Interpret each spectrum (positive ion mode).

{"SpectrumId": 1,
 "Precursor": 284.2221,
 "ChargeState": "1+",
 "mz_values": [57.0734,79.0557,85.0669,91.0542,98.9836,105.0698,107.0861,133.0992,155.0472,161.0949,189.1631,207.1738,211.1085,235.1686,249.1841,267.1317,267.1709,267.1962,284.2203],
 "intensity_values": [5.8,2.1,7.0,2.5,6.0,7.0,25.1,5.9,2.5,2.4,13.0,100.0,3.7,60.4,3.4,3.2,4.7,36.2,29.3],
 "label": ["","","","","","C8H9+","C8H11+","","","","C14H21+ loss of C2H9NO3","C14H23O+ loss of C2H7NO2","","C15H23O2+ loss of CH7NO","","","","C16H27O3+ loss of NH3","C16H30NO3+ (precursor)"]}
ID: Composition C16H30NO3+; not identified further. It comes off at 1.1 min.

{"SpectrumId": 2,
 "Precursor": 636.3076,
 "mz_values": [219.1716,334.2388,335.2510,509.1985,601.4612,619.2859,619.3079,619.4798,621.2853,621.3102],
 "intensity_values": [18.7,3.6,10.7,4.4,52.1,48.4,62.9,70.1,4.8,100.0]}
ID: Not annotated. It comes off at 4.8 min.

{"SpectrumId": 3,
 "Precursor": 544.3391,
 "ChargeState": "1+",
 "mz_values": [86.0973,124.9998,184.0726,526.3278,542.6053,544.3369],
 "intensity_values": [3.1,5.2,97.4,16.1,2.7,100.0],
 "label": ["","C2H6O4P+","C5H15NO4P+","C28H49NO6P+ loss of H2O","","C28H51NO7P+ (precursor)"]}
ID: C28H51NO7P+; most likely C28H50NO7P as [M+H]+. No structure assigned. Class: Glycerophospholipids. It comes off at 1.1 min.

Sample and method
Run type: pooled QC
Title: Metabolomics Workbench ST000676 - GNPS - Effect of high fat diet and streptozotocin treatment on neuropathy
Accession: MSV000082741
